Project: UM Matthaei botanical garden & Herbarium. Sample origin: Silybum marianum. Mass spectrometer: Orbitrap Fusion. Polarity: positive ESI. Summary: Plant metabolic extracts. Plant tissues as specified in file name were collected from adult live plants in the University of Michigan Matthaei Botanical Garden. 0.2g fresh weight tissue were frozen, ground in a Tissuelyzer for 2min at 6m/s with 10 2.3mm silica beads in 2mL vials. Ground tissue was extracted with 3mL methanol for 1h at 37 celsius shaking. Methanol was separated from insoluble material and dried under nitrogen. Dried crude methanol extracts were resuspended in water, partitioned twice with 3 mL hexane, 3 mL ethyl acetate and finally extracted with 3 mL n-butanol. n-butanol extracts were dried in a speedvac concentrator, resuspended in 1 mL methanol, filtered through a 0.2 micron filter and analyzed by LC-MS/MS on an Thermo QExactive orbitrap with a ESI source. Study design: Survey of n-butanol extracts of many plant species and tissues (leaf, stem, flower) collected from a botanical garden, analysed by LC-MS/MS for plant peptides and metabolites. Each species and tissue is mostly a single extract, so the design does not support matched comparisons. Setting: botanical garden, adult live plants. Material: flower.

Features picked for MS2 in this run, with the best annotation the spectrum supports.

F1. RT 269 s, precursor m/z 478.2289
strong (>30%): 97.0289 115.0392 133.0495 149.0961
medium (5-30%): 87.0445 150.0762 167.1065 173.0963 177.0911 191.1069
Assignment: The ion is C21H36NO11+. Confidence 1.00.

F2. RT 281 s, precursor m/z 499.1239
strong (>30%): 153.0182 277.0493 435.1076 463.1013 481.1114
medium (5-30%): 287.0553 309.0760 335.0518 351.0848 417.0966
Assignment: C25H23O11+; most likely C25H22O11 as [M+H]+. No structure assigned. Confidence 0.97.
Ranked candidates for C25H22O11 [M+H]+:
  Silyamandin, COc1cc(C2C(C(=O)O)C=C(C3Oc4cc(O)cc(O)c4C(=O)C3O)C3C(=O)OCC32)ccc1O (0.13)
  not listed (0.87)

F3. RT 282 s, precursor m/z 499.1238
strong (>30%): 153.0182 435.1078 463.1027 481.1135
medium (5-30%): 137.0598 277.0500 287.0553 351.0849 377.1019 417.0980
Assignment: C25H23O11+; most likely C25H22O11 as [M+H]+. No structure assigned. Confidence 0.98.
Ranked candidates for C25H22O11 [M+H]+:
  Silyamandin, COc1cc(C2C(C(=O)O)C=C(C3Oc4cc(O)cc(O)c4C(=O)C3O)C3C(=O)OCC32)ccc1O (0.13)
  not listed (0.87)

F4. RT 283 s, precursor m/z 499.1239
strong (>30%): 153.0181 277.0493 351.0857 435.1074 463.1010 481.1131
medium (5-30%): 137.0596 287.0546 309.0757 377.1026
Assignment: The ion is C25H23O11+. Confidence 0.99.

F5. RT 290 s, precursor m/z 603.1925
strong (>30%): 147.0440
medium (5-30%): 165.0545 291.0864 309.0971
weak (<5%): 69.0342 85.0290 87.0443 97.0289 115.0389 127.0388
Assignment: Tentative composition C26H35O16+. Likely class: Cinnamic acids and derivatives. Confidence 0.90.

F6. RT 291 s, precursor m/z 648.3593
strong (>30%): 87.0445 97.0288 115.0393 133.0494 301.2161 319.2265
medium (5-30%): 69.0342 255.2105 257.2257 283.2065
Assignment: C31H54NO13+; most likely C31H50O13 as [M+NH4]+. No structure assigned. Likely class: Prenol lipids. Confidence 0.97.

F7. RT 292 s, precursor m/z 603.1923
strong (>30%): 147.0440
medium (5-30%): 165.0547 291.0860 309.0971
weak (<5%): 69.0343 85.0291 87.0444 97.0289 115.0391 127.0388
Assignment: Tentative composition C26H35O16+. Likely class: Cinnamic acids and derivatives. Confidence 0.90.

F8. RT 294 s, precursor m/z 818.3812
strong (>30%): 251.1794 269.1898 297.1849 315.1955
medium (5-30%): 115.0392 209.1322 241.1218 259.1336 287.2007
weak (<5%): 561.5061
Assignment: No confident match or formula.

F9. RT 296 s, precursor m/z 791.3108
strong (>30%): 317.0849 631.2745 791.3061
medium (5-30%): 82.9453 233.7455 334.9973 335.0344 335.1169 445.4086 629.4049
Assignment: Unassigned.

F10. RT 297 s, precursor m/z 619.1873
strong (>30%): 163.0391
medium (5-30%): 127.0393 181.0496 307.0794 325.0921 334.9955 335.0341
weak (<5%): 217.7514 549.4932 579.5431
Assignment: The ion is C26H35O17+. Confidence 0.99.

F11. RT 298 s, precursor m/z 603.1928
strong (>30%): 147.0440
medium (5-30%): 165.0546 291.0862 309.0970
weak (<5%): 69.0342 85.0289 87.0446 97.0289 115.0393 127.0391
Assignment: Tentative composition C26H35O16+. Likely class: Cinnamic acids and derivatives. Confidence 0.90.

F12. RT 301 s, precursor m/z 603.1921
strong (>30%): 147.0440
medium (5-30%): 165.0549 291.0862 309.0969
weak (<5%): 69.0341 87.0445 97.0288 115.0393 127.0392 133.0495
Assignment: Tentative composition C26H35O16+. Likely class: Cinnamic acids and derivatives. Confidence 0.90.

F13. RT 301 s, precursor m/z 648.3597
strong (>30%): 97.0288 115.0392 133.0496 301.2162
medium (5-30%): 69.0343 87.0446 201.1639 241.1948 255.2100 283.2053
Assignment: C31H54NO13+; most likely C31H50O13 as [M+NH4]+. No structure assigned. Likely class: Prenol lipids. Confidence 1.00.

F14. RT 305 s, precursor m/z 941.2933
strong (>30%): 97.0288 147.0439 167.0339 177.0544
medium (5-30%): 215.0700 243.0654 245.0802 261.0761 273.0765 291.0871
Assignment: No confident match or formula.

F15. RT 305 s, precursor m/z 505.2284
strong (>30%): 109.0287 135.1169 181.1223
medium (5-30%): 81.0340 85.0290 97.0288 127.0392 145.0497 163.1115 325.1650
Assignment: The ion is C23H37O12+. Confidence 0.99.

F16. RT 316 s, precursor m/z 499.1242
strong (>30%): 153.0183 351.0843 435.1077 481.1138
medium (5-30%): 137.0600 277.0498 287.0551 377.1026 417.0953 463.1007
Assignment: C25H23O11+; most likely C25H22O11 as [M+H]+. No structure assigned. Confidence 0.98.
Ranked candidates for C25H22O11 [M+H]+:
  Silyamandin, COc1cc(C2C(C(=O)O)C=C(C3Oc4cc(O)cc(O)c4C(=O)C3O)C3C(=O)OCC32)ccc1O (0.20)
  not listed (0.80)

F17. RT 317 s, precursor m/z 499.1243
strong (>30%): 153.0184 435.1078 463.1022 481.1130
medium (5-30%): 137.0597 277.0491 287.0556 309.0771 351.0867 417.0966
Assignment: C25H23O11+; most likely C25H22O11 as [M+H]+. No structure assigned. Confidence 0.98.
Ranked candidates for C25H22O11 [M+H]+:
  Silyamandin, COc1cc(C2C(C(=O)O)C=C(C3Oc4cc(O)cc(O)c4C(=O)C3O)C3C(=O)OCC32)ccc1O (0.20)
  not listed (0.80)

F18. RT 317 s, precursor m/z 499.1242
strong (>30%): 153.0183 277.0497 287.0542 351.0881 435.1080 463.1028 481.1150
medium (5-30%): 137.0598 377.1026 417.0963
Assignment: C25H23O11+; most likely C25H22O11 as [M+H]+. No structure assigned. Confidence 0.98.
Ranked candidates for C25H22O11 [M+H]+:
  Silyamandin, COc1cc(C2C(C(=O)O)C=C(C3Oc4cc(O)cc(O)c4C(=O)C3O)C3C(=O)OCC32)ccc1O (0.20)
  not listed (0.80)

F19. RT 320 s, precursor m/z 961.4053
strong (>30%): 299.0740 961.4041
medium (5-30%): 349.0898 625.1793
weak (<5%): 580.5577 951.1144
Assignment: Unknown.

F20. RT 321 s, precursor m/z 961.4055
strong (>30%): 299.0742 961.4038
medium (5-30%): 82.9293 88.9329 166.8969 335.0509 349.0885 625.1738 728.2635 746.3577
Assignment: No annotation.
